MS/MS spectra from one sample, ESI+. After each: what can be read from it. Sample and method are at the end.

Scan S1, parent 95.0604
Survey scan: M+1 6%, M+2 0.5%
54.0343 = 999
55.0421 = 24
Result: Ion formula C5H7N2+; adduct and structure open. RT = 0.0 min Collision energy 53.
Assigned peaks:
- m/z 54.0343 C3H4N+ loss of C2H3N

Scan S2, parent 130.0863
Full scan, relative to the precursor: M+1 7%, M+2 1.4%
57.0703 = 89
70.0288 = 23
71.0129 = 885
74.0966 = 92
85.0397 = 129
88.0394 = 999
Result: Ion C6H12NO2+, likely [M+H]+ of C6H11NO2; structure open. RT = 0.0 min Collision energy 53.
Candidates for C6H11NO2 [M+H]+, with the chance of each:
- CC(C)NC(=O)C=CO (in silico), p=9%
- 3-propoxyprop-2-enamide, CCCOC=CC(N)=O, p=3%
- 3-hydroxy-N-propylprop-2-enamide, CCCNC(=O)C=CO, p=3%
- none of these, p=85%
Assigned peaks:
- m/z 88.0394 C3H6NO2+ loss of C3H6
- m/z 74.0966 C4H12N+ loss of C2O2
- m/z 71.0129 C3H3O2+ loss of C3H9N
- m/z 57.0703 C4H9+ loss of C2H3NO2

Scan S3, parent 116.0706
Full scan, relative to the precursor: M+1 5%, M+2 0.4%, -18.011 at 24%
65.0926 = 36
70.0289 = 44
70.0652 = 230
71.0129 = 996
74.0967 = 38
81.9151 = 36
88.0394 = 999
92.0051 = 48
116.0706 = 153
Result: Ion C5H10NO2+, likely [M+H]+ of C5H9NO2; structure open. RT = 0.0 min Collision energy 53.
Assigned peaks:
- m/z 116.0706 precursor
- m/z 88.0394 C3H6NO2+ loss of C2H4
- m/z 71.0129 C3H3O2+ loss of C2H7N
- m/z 70.0652 C4H8N+ loss of CH2O2
- m/z 70.0289 C3H4NO+ loss of C2H6O

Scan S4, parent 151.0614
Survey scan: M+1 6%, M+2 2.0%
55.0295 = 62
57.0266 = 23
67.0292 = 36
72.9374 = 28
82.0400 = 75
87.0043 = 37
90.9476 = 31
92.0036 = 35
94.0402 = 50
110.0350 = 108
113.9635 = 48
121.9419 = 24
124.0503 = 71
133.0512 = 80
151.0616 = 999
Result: Ion formula C6H7N4O+; adduct and structure open. Likely class: Imidazopyrimidines. RT = 0.1 min Collision energy 53.
Assigned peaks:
- m/z 151.0616 precursor
- m/z 133.0512 C6H5N4+ loss of H2O
- m/z 124.0503 C5H6N3O+ loss of HCN
- m/z 110.0350 C4H4N3O+ loss of C2H3N
- m/z 94.0402 C4H4N3+ loss of C2H3NO
- m/z 82.0400 C3H4N3+ loss of C3H3NO
- m/z 67.0292 C3H3N2+ loss of C3H4N2O
- m/z 55.0295 C2H3N2+ loss of C4H4N2O

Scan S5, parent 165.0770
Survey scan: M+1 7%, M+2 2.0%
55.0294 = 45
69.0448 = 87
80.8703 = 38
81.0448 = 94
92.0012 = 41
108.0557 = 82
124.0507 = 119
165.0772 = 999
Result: Ion formula C7H9N4O+; adduct and structure open. RT = 0.1 min Collision energy 53.
Assigned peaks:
- m/z 165.0772 precursor
- m/z 124.0507 C5H6N3O+ loss of C2H3N
- m/z 108.0557 C5H6N3+ loss of C2H3NO
- m/z 92.0012 C4N2O+•
- m/z 81.0448 C4H5N2+ loss of C3H4N2O
- m/z 69.0448 C3H5N2+ loss of C4H4N2O
- m/z 55.0294 C2H3N2+

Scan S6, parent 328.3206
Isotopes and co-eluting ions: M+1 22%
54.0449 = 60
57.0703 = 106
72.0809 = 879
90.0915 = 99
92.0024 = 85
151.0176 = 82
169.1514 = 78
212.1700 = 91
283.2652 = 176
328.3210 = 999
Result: Ion C20H42NO2+, likely [M+H]+ of C20H41NO2; structure open. Likely class: Fatty Acyls. RT = 0.2 min Collision energy 53.
Candidates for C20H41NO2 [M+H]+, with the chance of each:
- 2-(dimethylamino)ethyl hexadecanoate, CCCCCCCCCCCCCCCC(=O)OCCN(C)C, p=16%
- 1-(dimethylamino)ethyl hexadecanoate, CCCCCCCCCCCCCCCC(=O)OC(C)N(C)C, p=9%
- none of these, p=75%
Assigned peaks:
- m/z 328.3210 precursor
- m/z 90.0915 C4H12NO+
- m/z 72.0809 C4H10N+
- m/z 57.0703 C4H9+

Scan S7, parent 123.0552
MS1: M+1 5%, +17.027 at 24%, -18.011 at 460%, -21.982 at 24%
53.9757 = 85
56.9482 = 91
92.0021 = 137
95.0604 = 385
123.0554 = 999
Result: Ion formula C6H7N2O+; adduct and structure open. RT = 0.2 min Collision energy 53.
Assigned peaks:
- m/z 123.0554 precursor
- m/z 95.0604 C5H7N2+ loss of CO

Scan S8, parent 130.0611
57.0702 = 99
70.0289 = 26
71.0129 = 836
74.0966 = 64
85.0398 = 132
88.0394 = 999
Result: Ion C4H8N3O2+, likely [M+H]+ of C4H7N3O2; structure open. RT = 0.2 min Collision energy 53.
Assigned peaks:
- m/z 88.0394 C3H6NO2+ loss of CH2N2
- m/z 85.0398 C3H5N2O+ loss of CH3NO
- m/z 71.0129 C3H3O2+ loss of CH5N3

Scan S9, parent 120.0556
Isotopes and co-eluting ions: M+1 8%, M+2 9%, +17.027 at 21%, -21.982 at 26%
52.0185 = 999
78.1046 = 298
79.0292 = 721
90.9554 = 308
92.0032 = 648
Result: Ion formula C6H6N3+; adduct and structure open. RT = 0.2 min Collision energy 53.
Assigned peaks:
- m/z 79.0292 C4H3N2+ loss of C2H3N
- m/z 52.0185 C3H2N+ loss of C3H4N2

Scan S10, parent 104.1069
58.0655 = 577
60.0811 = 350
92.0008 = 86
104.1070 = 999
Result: Ion formula C5H14NO+; adduct and structure open. RT = 0.3 min Collision energy 53.
Assigned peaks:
- m/z 104.1070 precursor
- m/z 60.0811 C3H10N+ loss of C2H4O
- m/z 58.0655 C3H8N+ loss of C2H6O

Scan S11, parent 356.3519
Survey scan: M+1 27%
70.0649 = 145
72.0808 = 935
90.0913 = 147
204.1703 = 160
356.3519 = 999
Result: Ion C22H46NO2+, likely [M+H]+ of C22H45NO2; structure open. RT = 0.3 min Collision energy 53.
Candidates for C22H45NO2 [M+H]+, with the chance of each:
- 2-(dimethylamino)ethyl octadecanoate, CCCCCCCCCCCCCCCCCC(=O)OCCN(C)C, p=21%
- none of these, p=79%
Assigned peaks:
- m/z 356.3519 precursor
- m/z 90.0913 C4H12NO+
- m/z 72.0808 C4H10N+
- m/z 70.0649 C4H8N+

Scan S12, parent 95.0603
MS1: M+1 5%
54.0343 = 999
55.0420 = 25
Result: Ion formula C5H7N2+; adduct and structure open. RT = 0.4 min Collision energy 53.
Assigned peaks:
- m/z 54.0343 C3H4N+ loss of C2H3N

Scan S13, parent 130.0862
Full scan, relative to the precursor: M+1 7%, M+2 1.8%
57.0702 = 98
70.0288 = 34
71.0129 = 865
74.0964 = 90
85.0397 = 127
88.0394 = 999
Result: Ion formula C6H12NO2+; adduct and structure open. RT = 0.4 min Collision energy 53.
Assigned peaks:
- m/z 88.0394 C3H6NO2+ loss of C3H6
- m/z 74.0964 C4H12N+ loss of C2O2
- m/z 71.0129 C3H3O2+ loss of C3H9N
- m/z 57.0702 C4H9+ loss of C2H3NO2

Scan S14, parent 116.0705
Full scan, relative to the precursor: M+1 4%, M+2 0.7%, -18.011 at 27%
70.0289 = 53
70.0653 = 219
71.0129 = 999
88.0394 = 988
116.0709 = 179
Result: Ion C5H10NO2+, likely [M+H]+ of C5H9NO2; structure open. RT = 0.4 min Collision energy 53.
Assigned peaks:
- m/z 116.0709 precursor
- m/z 88.0394 C3H6NO2+ loss of C2H4
- m/z 71.0129 C3H3O2+ loss of C2H7N
- m/z 70.0653 C4H8N+ loss of CH2O2
- m/z 70.0289 C3H4NO+ loss of C2H6O

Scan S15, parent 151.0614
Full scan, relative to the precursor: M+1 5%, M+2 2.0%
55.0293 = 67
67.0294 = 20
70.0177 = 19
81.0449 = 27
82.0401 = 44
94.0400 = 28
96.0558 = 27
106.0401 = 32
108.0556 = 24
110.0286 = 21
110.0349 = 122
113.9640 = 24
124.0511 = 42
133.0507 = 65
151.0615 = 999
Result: Ion formula C6H7N4O+; adduct and structure open. Likely class: Imidazopyrimidines. RT = 0.4 min Collision energy 53.
Assigned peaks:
- m/z 151.0615 precursor
- m/z 133.0507 C6H5N4+ loss of H2O
- m/z 124.0511 C5H6N3O+ loss of HCN
- m/z 110.0349 C4H4N3O+ loss of C2H3N
- m/z 108.0556 C5H6N3+ loss of HNCO
- m/z 106.0401 C5H4N3+ loss of CH3NO
- m/z 96.0558 C4H6N3+ loss of C2HNO
- m/z 94.0400 C4H4N3+ loss of C2H3NO
- m/z 82.0401 C3H4N3+ loss of C3H3NO
- m/z 81.0449 C4H5N2+ loss of C2H2N2O
- m/z 67.0294 C3H3N2+ loss of C3H4N2O
- m/z 55.0293 C2H3N2+ loss of C4H4N2O

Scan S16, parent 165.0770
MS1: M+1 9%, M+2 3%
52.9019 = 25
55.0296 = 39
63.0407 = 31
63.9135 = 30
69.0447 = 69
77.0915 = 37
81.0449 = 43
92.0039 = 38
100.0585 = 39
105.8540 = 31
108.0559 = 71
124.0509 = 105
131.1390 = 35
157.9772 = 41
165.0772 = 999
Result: Ion formula C7H9N4O+; adduct and structure open. RT = 0.4 min Collision energy 53.
Assigned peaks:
- m/z 165.0772 precursor
- m/z 124.0509 C5H6N3O+ loss of C2H3N
- m/z 108.0559 C5H6N3+ loss of C2H3NO
- m/z 81.0449 C4H5N2+ loss of C3H4N2O
- m/z 69.0447 C3H5N2+ loss of C4H4N2O
- m/z 55.0296 C2H3N2+

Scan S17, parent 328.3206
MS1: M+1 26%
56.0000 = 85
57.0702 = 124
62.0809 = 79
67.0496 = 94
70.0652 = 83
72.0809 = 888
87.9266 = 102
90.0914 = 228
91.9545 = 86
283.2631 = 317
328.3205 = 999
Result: Ion C20H42NO2+, likely [M+H]+ of C20H41NO2; structure open. Likely class: Fatty Acyls. RT = 0.6 min Collision energy 53.
Candidates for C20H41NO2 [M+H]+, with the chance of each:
- 2-(dimethylamino)ethyl hexadecanoate, CCCCCCCCCCCCCCCC(=O)OCCN(C)C, p=16%
- 1-(dimethylamino)ethyl hexadecanoate, CCCCCCCCCCCCCCCC(=O)OC(C)N(C)C, p=9%
- none of these, p=75%
Assigned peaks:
- m/z 328.3205 precursor
- m/z 283.2631 C18H35O2+ loss of C2H7N
- m/z 90.0914 C4H12NO+
- m/z 72.0809 C4H10N+
- m/z 70.0652 C4H8N+
- m/z 57.0702 C4H9+

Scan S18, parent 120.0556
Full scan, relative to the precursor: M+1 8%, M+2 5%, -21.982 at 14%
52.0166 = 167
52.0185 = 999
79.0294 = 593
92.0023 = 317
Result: Ion formula C6H6N3+; adduct and structure open. RT = 0.6 min Collision energy 53.
Assigned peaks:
- m/z 79.0294 C4H3N2+ loss of C2H3N
- m/z 52.0185 C3H2N+ loss of C3H4N2

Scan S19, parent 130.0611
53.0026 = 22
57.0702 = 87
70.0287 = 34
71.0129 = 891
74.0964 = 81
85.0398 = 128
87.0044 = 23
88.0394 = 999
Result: Ion C4H8N3O2+, likely [M+H]+ of C4H7N3O2; structure open. RT = 0.6 min Collision energy 53.
Assigned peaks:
- m/z 88.0394 C3H6NO2+ loss of CH2N2
- m/z 85.0398 C3H5N2O+ loss of CH3NO
- m/z 71.0129 C3H3O2+ loss of CH5N3

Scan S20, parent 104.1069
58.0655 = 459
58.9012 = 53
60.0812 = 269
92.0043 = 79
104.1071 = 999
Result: Ion formula C5H14NO+; adduct and structure open. Likely class: Organonitrogen compounds. RT = 0.7 min Collision energy 53.
Assigned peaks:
- m/z 104.1071 precursor
- m/z 60.0812 C3H10N+ loss of C2H4O
- m/z 58.0655 C3H8N+ loss of C2H6O

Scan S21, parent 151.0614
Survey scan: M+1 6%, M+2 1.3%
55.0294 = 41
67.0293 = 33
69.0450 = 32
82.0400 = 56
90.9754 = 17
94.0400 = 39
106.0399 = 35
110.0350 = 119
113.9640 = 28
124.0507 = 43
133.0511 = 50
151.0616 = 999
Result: Level 3: related to the [M+H]+ ion of Hypoxanthine, O=c1[nH]cnc2[nH]cnc12, with +CH2 (+14.0157 Da). Ion C6H7N4O+, neutral C6H6N4O. The scaffold is a hypothesis. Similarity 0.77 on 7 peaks. RT = 0.8 min Collision energy 53.
Assigned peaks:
- m/z 151.0616 precursor
- m/z 133.0511 C6H5N4+ loss of H2O
- m/z 124.0507 C5H6N3O+ loss of HCN
- m/z 110.0350 C4H4N3O+ loss of C2H3N
- m/z 106.0399 C5H4N3+ loss of CH3NO
- m/z 94.0400 C4H4N3+ loss of C2H3NO
- m/z 82.0400 C3H4N3+ loss of C3H3NO
- m/z 69.0450 C3H5N2+ loss of C3H2N2O
- m/z 67.0293 C3H3N2+ loss of C3H4N2O
- m/z 55.0294 C2H3N2+ loss of C4H4N2O

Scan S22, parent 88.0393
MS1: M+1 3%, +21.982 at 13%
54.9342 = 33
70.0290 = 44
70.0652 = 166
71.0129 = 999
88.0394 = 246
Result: Ion formula C3H6NO2+; adduct and structure open. RT = 0.8 min Collision energy 53.
Assigned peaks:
- m/z 88.0394 precursor
- m/z 71.0129 C3H3O2+ loss of NH3
- m/z 70.0290 C3H4NO+ loss of H2O

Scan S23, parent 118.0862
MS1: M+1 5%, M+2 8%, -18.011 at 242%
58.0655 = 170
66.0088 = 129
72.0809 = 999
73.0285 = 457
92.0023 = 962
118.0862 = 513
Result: Ion formula C5H12NO2+; adduct and structure open. RT = 0.9 min Collision energy 53.
Assigned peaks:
- m/z 118.0862 precursor
- m/z 73.0285 C3H5O2+ loss of C2H7N
- m/z 72.0809 C4H10N+ loss of CH2O2
- m/z 58.0655 C3H8N+ loss of C2H4O2

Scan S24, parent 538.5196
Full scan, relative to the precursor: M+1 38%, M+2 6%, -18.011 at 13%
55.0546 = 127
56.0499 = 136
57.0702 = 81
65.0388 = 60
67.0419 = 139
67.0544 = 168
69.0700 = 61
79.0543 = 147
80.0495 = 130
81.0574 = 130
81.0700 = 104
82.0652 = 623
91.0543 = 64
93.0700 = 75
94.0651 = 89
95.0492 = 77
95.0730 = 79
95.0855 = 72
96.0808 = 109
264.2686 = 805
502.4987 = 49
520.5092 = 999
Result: Lipid: Cer 18:1;O2/16:0 (C34H67NO3, [M+H]+). RT = 0.9 min Collision energy 53.
Assigned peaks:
- m/z 520.5092 C34H66NO2+ loss of H2O
- m/z 502.4987 C34H64NO+ loss of 2 H2O
- m/z 264.2686 C18H34N+
- m/z 96.0808 C6H10N+
- m/z 95.0855 C7H11+
- m/z 95.0492 C6H7O+
- m/z 94.0651 C6H8N+
- m/z 93.0700 C7H9+
- m/z 91.0543 C7H7+
- m/z 82.0652 C5H8N+
- m/z 81.0700 C6H9+
- m/z 80.0495 C5H6N+
- m/z 79.0543 C6H7+
- m/z 69.0700 C5H9+
- m/z 67.0544 C5H7+
- m/z 65.0388 C5H5+
- m/z 57.0702 C4H9+
- m/z 56.0499 C3H6N+
- m/z 55.0546 C4H7+

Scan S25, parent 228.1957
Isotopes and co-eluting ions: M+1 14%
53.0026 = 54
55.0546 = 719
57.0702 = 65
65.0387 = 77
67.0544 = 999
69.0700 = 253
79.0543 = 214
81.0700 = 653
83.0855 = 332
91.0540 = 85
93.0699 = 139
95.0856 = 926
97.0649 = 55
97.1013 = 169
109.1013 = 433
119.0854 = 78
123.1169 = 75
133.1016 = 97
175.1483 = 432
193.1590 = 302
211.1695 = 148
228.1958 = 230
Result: Ion formula C13H26NO2+; adduct and structure open. RT = 0.9 min Collision energy 53.
Assigned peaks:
- m/z 228.1958 precursor
- m/z 211.1695 C13H23O2+ loss of NH3
- m/z 193.1590 C13H21O+ loss of H2O + NH3
- m/z 175.1483 C13H19+ loss of 2 H2O + NH3
- m/z 133.1016 C10H13+ loss of C3H13NO2
- m/z 123.1169 C9H15+
- m/z 119.0854 C9H11+
- m/z 109.1013 C8H13+
- m/z 97.1013 C7H13+
- m/z 97.0649 C6H9O+
- m/z 95.0856 C7H11+
- m/z 93.0699 C7H9+
- m/z 91.0540 C7H7+
- m/z 83.0855 C6H11+
- m/z 81.0700 C6H9+
- m/z 79.0543 C6H7+
- m/z 69.0700 C5H9+
- m/z 67.0544 C5H7+
- m/z 65.0387 C5H5+
- m/z 57.0702 C4H9+
- m/z 55.0546 C4H7+
- m/z 53.0026 C3HO+

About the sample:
Instrument: Thermo Q Exactive Orbitrap
Run details: run type: pooled QC; material: Duodenum; sample source: Quality Control; chromatography: HILIC; Merck SeQuant ZIC-HILIC (150 x 2.1 mm, 5 µm); treatment group: Quality Control
Title: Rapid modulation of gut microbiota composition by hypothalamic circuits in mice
